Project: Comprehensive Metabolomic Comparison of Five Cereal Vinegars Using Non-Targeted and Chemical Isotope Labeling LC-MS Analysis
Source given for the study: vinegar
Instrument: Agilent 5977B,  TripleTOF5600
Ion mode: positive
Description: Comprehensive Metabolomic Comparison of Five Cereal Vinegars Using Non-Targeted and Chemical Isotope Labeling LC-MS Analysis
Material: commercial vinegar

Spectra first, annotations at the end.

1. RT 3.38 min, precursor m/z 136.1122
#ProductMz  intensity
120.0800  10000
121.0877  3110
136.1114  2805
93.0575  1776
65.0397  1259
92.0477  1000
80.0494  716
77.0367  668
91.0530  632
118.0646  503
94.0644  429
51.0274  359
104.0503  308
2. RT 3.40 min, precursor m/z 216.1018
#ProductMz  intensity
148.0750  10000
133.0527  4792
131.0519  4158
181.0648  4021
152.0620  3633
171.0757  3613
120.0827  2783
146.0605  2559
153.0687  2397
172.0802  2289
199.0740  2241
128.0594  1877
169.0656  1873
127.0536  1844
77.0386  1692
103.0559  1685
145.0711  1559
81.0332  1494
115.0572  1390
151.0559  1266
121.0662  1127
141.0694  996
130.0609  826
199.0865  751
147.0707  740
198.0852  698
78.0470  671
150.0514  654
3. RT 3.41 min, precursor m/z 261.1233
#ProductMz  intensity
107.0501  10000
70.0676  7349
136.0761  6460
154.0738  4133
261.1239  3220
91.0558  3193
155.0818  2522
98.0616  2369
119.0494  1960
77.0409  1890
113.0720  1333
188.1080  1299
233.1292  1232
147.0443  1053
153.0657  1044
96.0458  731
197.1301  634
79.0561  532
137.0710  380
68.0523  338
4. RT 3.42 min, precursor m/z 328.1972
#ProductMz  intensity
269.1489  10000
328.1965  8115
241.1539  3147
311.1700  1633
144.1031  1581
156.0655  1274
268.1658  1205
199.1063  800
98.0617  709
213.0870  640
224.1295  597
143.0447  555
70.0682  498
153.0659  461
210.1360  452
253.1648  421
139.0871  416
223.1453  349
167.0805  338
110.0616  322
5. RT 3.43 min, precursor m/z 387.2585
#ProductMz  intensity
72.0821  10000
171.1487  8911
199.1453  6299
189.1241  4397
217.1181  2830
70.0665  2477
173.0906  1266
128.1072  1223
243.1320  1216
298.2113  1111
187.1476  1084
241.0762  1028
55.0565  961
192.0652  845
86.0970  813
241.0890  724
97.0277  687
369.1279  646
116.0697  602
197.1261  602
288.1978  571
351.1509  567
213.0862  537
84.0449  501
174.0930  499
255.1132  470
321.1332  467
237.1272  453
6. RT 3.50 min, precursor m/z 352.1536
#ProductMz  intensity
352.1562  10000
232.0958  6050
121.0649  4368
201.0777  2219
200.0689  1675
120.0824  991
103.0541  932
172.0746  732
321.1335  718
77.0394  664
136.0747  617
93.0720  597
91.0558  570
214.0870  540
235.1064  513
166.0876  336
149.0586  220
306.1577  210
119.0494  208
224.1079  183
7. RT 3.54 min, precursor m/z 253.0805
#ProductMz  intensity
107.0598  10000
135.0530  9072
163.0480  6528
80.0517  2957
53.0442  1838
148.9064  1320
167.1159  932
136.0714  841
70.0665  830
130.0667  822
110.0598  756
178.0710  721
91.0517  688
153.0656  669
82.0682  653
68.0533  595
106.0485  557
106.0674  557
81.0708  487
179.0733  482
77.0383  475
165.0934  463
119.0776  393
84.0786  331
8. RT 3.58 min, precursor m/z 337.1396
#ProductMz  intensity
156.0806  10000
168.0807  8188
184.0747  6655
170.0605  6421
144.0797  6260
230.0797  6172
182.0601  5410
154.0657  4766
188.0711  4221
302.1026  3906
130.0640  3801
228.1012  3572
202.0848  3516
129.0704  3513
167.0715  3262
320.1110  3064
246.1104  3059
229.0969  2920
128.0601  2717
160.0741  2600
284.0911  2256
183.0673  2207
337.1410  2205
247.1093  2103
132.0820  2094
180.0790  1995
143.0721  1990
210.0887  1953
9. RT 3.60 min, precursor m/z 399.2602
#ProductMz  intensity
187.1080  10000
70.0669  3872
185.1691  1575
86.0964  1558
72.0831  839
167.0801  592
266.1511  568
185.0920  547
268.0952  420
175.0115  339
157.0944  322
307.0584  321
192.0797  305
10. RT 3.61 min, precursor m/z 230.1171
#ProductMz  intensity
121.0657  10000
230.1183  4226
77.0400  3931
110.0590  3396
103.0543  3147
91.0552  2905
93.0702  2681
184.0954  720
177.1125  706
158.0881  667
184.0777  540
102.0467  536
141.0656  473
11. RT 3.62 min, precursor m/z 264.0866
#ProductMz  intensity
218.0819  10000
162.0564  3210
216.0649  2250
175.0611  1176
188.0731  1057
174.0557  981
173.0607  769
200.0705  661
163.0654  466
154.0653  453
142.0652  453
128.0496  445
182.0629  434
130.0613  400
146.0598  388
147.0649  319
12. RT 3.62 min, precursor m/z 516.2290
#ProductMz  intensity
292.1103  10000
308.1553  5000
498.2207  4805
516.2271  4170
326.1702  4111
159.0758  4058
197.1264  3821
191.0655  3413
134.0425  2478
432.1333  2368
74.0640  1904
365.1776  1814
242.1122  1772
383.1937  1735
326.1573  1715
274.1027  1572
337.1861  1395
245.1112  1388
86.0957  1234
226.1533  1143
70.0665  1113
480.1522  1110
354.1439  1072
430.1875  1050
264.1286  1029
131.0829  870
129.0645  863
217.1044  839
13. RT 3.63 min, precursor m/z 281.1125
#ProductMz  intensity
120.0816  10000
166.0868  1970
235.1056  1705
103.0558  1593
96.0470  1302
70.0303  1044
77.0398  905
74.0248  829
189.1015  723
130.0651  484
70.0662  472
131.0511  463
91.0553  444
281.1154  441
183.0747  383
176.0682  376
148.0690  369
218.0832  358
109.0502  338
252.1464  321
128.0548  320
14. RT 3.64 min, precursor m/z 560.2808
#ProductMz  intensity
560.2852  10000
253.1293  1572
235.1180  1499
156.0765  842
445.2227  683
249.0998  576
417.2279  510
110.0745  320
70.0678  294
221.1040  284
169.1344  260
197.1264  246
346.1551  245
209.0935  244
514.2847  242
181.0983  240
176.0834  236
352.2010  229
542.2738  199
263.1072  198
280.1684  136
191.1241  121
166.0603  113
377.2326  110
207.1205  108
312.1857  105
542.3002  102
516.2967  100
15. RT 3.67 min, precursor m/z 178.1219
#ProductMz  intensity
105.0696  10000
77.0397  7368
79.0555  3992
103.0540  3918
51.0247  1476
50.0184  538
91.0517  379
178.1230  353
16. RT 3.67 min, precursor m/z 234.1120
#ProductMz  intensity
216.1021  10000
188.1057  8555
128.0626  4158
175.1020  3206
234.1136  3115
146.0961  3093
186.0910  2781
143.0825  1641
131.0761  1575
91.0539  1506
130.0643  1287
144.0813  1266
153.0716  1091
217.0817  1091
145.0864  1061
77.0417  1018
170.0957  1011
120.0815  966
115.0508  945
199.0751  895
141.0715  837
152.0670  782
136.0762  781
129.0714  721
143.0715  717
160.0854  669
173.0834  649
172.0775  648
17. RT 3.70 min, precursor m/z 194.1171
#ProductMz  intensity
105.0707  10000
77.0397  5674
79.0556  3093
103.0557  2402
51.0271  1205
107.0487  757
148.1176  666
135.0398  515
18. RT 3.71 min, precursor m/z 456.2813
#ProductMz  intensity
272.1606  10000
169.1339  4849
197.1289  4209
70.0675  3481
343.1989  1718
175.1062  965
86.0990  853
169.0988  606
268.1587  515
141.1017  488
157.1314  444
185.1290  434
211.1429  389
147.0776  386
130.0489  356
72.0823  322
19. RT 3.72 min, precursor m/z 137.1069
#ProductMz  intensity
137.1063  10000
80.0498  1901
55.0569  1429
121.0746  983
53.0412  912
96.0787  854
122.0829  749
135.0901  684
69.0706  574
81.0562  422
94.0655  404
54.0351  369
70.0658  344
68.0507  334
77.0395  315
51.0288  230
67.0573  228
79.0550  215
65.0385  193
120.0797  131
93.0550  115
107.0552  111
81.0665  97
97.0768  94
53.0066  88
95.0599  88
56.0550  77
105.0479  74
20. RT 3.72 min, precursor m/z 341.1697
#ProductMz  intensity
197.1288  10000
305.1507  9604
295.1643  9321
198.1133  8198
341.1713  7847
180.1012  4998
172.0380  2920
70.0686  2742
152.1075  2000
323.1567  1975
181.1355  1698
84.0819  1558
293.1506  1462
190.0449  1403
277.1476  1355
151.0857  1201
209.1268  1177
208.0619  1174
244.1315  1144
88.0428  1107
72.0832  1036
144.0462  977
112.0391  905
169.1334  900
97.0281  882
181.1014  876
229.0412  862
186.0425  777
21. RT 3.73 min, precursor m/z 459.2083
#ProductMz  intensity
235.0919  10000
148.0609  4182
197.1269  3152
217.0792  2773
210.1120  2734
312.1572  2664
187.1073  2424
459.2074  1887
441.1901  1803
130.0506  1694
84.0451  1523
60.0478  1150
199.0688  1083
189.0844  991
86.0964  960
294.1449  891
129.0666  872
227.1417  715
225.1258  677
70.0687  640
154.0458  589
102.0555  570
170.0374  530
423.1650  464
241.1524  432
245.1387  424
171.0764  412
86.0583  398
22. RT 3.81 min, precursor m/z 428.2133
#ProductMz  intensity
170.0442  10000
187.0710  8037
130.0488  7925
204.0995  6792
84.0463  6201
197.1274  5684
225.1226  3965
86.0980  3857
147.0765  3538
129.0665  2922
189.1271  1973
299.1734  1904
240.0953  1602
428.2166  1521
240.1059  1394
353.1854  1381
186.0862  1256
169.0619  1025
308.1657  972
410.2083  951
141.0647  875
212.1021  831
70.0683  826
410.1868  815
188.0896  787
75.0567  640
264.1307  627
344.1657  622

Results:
1 (136.1122): Ion formula C9H14N+; adduct and structure open.
Annotated peaks: 65.0397 = C5H5+ (loss of C4H9N); 80.0494 = C5H6N+ (loss of C4H8); 93.0575 = C6H7N+•; 94.0644 = C6H8N+ (loss of C3H6); 120.0800 = C8H10N+ (loss of CH4); 136.1114 = C9H14N+ precursor
2 (216.1018): Ion formula C13H14NO2+; adduct and structure open. Another ion of the same compound would help confirm this.
Annotated peaks: 77.0386 = C6H5+; 81.0332 = C5H5O+; 121.0662 = C8H9O+ (loss of C5H5NO); 127.0536 = C10H7+ (loss of C3H7NO2); 133.0527 = C8H7NO+•; 141.0694 = C11H9+ (loss of C2H5NO2); 146.0605 = C9H8NO+ (loss of C4H6O); 148.0750 = C9H10NO+ (loss of C4H4O); 152.0620 = C12H8+•; 169.0656 = C12H9O+ (loss of CH5NO); 181.0648 = C13H9O+ (loss of H2O + NH3)
3 (261.1233): C14H16N2O3, seen as [M+H]+. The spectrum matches cyclo(tyrosyl-prolyl), O=C1NC(Cc2ccc(O)cc2)C(=O)N2CCCC12 (MSI level 2). Belongs to Organic acids and derivatives > Carboxylic acids and derivatives.
Annotated peaks: 96.0458 = C5H6NO+; 107.0501 = C7H7O+ hydroxybenzyl; 113.0720 = C5H9N2O+; 119.0494 = C8H7O+; 136.0761 = C8H10NO+ tyrosine immonium; 137.0710 = C7H9N2O+; 147.0443 = C9H7O2+; 153.0657 = C7H9N2O2+; 154.0738 = C7H10N2O2+•; 155.0818 = C7H11N2O2+; 188.1080 = C12H14NO+ (loss of C2H3NO2); 233.1292 = C13H17N2O2+ (loss of CO); 261.1239 = C14H17N2O3+ precursor
4 (328.1972): C14H26N5O4+; most likely C14H25N5O4 as [M+H]+. No structure assigned. Class: Carboxylic acids and derivatives.
Annotated peaks: 139.0871 = C7H11N2O+; 143.0447 = C5H7N2O3+; 144.1031 = C7H14NO2+; 153.0659 = C7H9N2O2+; 156.0655 = C7H10NO3+; 210.1360 = C9H16N5O+; 213.0870 = C9H13N2O4+; 224.1295 = C12H18NO3+; 253.1648 = C12H21N4O2+ (loss of C2H5NO2); 268.1658 = C13H22N3O3+ (loss of CH4N2O); 328.1965 = C14H26N5O4+ precursor
5 (387.2585): C18H35N4O5+; most likely C18H34N4O5 as [M+H]+. No structure assigned. Class: Polypeptides.
Possible structures for C18H34N4O5 [M+H]+ (probability): CC(NC(=O)C(NC(=O)C(NC(=O)C(N)C(C)C)C(C)C)C(C)C)C(=O)O (in silico), p=14%; other, p=86%
Annotated peaks: 70.0665 = C4H8N+; 72.0821 = C4H10N+; 84.0449 = C4H6NO+; 86.0970 = C5H12N+; 128.1072 = C7H14NO+; 171.1487 = C9H19N2O+; 187.1476 = C14H19+; 189.1241 = C8H17N2O3+; 192.0652 = C10H10NO3+; 197.1261 = C5H17N4O4+; 199.1453 = C10H19N2O2+; 213.0862 = C9H13N2O4+; 217.1181 = C9H17N2O4+; 298.2113 = C15H28N3O3+ (loss of C3H7NO2)
6 (352.1536): Ion formula C21H22NO4+; adduct and structure open. Confidence 0.99.
Annotated peaks: 77.0394 = C6H5+; 103.0541 = C8H7+; 121.0649 = C8H9O+; 166.0876 = C9H12NO2+; 201.0777 = C12H11NO2+•; 214.0870 = C13H12NO2+; 232.0958 = C13H14NO3+; 352.1562 = C21H22NO4+ precursor
7 (253.0805): Ion formula C11H13N2O5+; adduct and structure open. Possibly formed in the source. Confidence 0.96.
Annotated peaks: 77.0383 = C6H5+; 81.0708 = C6H9+; 107.0598 = C6H7N2+; 110.0598 = C6H8NO+; 130.0667 = C9H8N+; 153.0656 = C7H9N2O2+
8 (337.1396): Best formula C16H20N2O6 as [M+H]+; not identified further.
Annotated peaks: 129.0704 = C10H9+; 132.0820 = C9H10N+; 154.0657 = C11H8N+; 156.0806 = C11H10N+; 167.0715 = C9H11O3+; 168.0807 = C12H10N+; 170.0605 = C11H8NO+; 180.0790 = C10H12O3+•; 182.0601 = C12H8NO+; 183.0673 = C12H9NO+•; 184.0747 = C9H12O4+•; 188.0711 = C11H10NO2+; 210.0887 = C11H14O4+•; 228.1012 = C14H14NO2+; 229.0969 = C13H13N2O2+; 230.0797 = C10H14O6+•; 247.1093 = C13H15N2O3+ (loss of C3H6O3); 284.0911 = C16H14NO4+ (loss of 2 H2O + NH3); 302.1026 = C16H16NO5+ (loss of H2O + NH3); 337.1410 = C16H21N2O6+ precursor
9 (399.2602): C19H35N4O5+; most likely C19H34N4O5 as [M+H]+. No structure assigned. Confidence 0.96.
Possible structures for C19H34N4O5 [M+H]+ (probability): CC(C)CC(N)C(=O)NC(C(=O)N1CCCC1C(=O)NC(C)C(=O)O)C(C)C (in silico), p=6%; CCC(C)C(N)C(=O)NC(C(=O)N1CCCC1C(=O)NC(C)C(=O)O)C(C)C (in silico), p=4%; CCC(C)C(NC(=O)C(N)C(C)C)C(=O)N1CCCC1C(=O)NC(C)C(=O)O (in silico), p=4%; other, p=86%
Annotated peaks: 86.0964 = C5H12N+; 185.0920 = C8H13N2O3+; 187.1080 = C8H15N2O3+; 266.1511 = C13H20N3O3+
10 (230.1171): Ion formula C14H16NO2+; adduct and structure open. Another ion of the same compound would help confirm this. Confidence 0.91.
Annotated peaks: 91.0552 = C7H7+; 93.0702 = C7H9+; 103.0543 = C8H7+; 121.0657 = C8H9O+; 230.1183 = C14H16NO2+ precursor
11 (264.0866): C13H14NO5+; most likely C13H13NO5 as [M+H]+. No structure assigned.
Annotated peaks: 128.0496 = C9H6N+; 142.0652 = C10H8N+; 154.0653 = C11H8N+; 162.0564 = C9H8NO2+; 173.0607 = C11H9O2+ (loss of C2H5NO3); 174.0557 = C10H8NO2+ (loss of C3H6O3); 175.0611 = C7H11O5+ (loss of C6H3N); 200.0705 = C12H10NO2+ (loss of CH2O2 + H2O); 216.0649 = C12H10NO3+ (loss of CH4O2); 218.0819 = C12H12NO3+ (loss of CH2O2)
12 (516.2290): C23H28F2N9O3+ fits the precursor and fragments; [M+H]+ of C23H27F2N9O3. Structure not assigned.
Annotated peaks: 86.0957 = C5H12N+; 131.0829 = C5H11N2O2+; 134.0425 = C5H6F2NO+; 432.1333 = C17H16F2N9O3+ (loss of C6H12); 498.2207 = C23H26F2N9O2+ (loss of H2O); 516.2271 = C23H28F2N9O3+ precursor
13 (281.1125): C13H17N2O5+; most likely C13H16N2O5 as [M+H]+. No structure assigned.
Possible structures for C13H16N2O5 [M+H]+ (probability): beta-aspartyl-phenylalanine, NC(CC(=O)NC(Cc1ccccc1)C(=O)O)C(=O)O, p=54%; Asp-Phe, NC(CC(=O)O)C(=O)NC(Cc1ccccc1)C(=O)O, p=6%; other, p=40%
Annotated peaks: 70.0662 = C4H8N+; 74.0248 = C2H4NO2+; 77.0398 = C6H5+; 91.0553 = C7H7+; 120.0816 = C8H10N+; 130.0651 = C9H8N+; 166.0868 = C9H12NO2+; 189.1015 = C11H13N2O+ (loss of C2H4O4); 281.1154 = C13H17N2O5+ precursor
14 (560.2808): C26H38N7O7+; most likely C26H37N7O7 as [M+H]+. No structure assigned.
Annotated peaks: 156.0765 = C6H10N3O2+; 169.1344 = C9H17N2O+; 181.0983 = C9H13N2O2+; 197.1264 = C5H17N4O4+; 209.0935 = C10H13N2O3+; 249.0998 = C11H13N4O3+; 263.1072 = C18H15O2+; 516.2967 = C25H38N7O5+ (loss of CO2); 542.2738 = C26H36N7O6+ (loss of H2O); 560.2852 = C26H38N7O7+ precursor
15 (178.1219): Ion formula C11H16NO+; adduct and structure open. Confidence 1.00.
Annotated peaks: 77.0397 = C6H5+; 79.0555 = C6H7+ (loss of C5H9NO); 103.0540 = C8H7+ (loss of C3H9NO); 105.0696 = C8H9+ (loss of C3H7NO); 178.1230 = C11H16NO+ precursor
16 (234.1120): C13H16NO3+; most likely C13H15NO3 as [M+H]+. No structure assigned. Confidence 0.93.
Annotated peaks: 91.0539 = C7H7+; 120.0815 = C8H10N+; 128.0626 = C10H8+•; 136.0762 = C8H10NO+ (loss of C5H6O2); 143.0715 = C7H11O3+ (loss of C6H5N); 144.0813 = C10H10N+ (loss of C3H6O3); 145.0864 = C7H13O3+ (loss of C6H3N); 146.0961 = C10H12N+ (loss of C3H4O3); 170.0957 = C12H12N+ (loss of CH2O2 + H2O); 186.0910 = C12H12NO+ (loss of CH4O2); 199.0751 = C13H11O2+ (loss of H2O + NH3); 216.1021 = C13H14NO2+ (loss of H2O); 234.1136 = C13H16NO3+ precursor
17 (194.1171): Ion formula C11H16NO2+; adduct and structure open. Confidence 1.00.
Annotated peaks: 77.0397 = C6H5+; 79.0556 = C6H7+; 103.0557 = C8H7+ (loss of C3H9NO2); 105.0707 = C8H9+ (loss of C3H7NO2); 107.0487 = C7H7O+ (loss of C4H9NO)
18 (456.2813): C21H38N5O6+; most likely C21H37N5O6 as [M+H]+. No structure assigned. Class: Polypeptides.
Annotated peaks: 141.1017 = C7H13N2O+; 169.0988 = C8H13N2O2+; 169.1339 = C9H17N2O+; 185.1290 = C9H17N2O2+; 197.1289 = C10H17N2O2+; 272.1606 = C12H22N3O4+; 343.1989 = C15H27N4O5+
19 (137.1069): C8H12N2, seen as [M+H]+. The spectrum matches 2,3,5,6-Tetramethylpyrazine, Cc1nc(C)c(C)nc1C (MSI level 2). Belongs to Organoheterocyclic compounds > Diazines.
Annotated peaks: 54.0351 = C3H4N+ (loss of C5H9N); 68.0507 = C4H6N+ (loss of C4H7N); 69.0706 = C5H9+ (loss of C3H4N2); 70.0658 = C4H8N+ (loss of C4H5N); 77.0395 = C6H5+ (loss of C2H8N2); 79.0550 = C6H7+ (loss of C2H6N2); 80.0498 = C5H6N+ (loss of C3H7N); 94.0655 = C6H8N+ (loss of C2H5N); 95.0599 = C5H7N2+ (loss of C3H6); 97.0768 = C5H9N2+ (loss of C3H4); 137.1063 = C8H13N2+ precursor
20 (341.1697): Ion formula C16H25N2O6+; adduct and structure open. Confidence 1.00.
Possible structures for C16H24N2O6 [M+H]+ (probability): Miridesap, O=C(O)C1CCCN1C(=O)CCCCC(=O)N1CCCC1C(=O)O, p=18%; other, p=82%
Annotated peaks: 84.0819 = C5H10N+; 97.0281 = C5H5O2+; 112.0391 = C5H6NO2+; 152.1075 = C9H14NO+; 169.1334 = C9H17N2O+; 172.0380 = C7H8O5+•; 180.1012 = C10H14NO2+; 181.1014 = C14H13+; 197.1288 = C10H17N2O2+; 198.1133 = C10H16NO3+; 208.0619 = C10H10NO4+; 293.1506 = C15H21N2O4+ (loss of CH4O2); 295.1643 = C15H23N2O4+ (loss of CH2O2); 305.1507 = C16H21N2O4+ (loss of 2 H2O); 341.1713 = C16H25N2O6+ precursor
21 (459.2083): C19H31N4O9+; most likely C19H30N4O9 as [M+H]+. No structure assigned. Class: Polypeptides.
Annotated peaks: 84.0451 = C4H6NO+; 86.0964 = C5H12N+; 102.0555 = C4H8NO2+; 129.0666 = C5H9N2O2+; 130.0506 = C5H8NO3+; 148.0609 = C5H10NO4+; 171.0764 = C7H11N2O3+; 187.1073 = C8H15N2O3+; 235.0919 = C8H15N2O6+; 241.1524 = C7H21N4O5+; 294.1449 = C14H20N3O4+; 312.1572 = C14H22N3O5+; 459.2074 = C19H31N4O9+ precursor
22 (428.2133): C18H30N5O7+; most likely C18H29N5O7 as [M+H]+. No structure assigned. Class: Polypeptides. Confidence 0.97.
Annotated peaks: 129.0665 = C5H9N2O2+; 147.0765 = C5H11N2O3+; 169.0619 = C7H9N2O3+; 187.0710 = C7H11N2O4+; 189.1271 = C13H17O+; 197.1274 = C8H15N5O+•; 204.0995 = C7H14N3O4+; 212.1021 = C9H14N3O3+; 240.0953 = C5H14N5O6+; 264.1307 = C8H18N5O5+; 299.1734 = C13H23N4O4+; 428.2166 = C18H30N5O7+ precursor
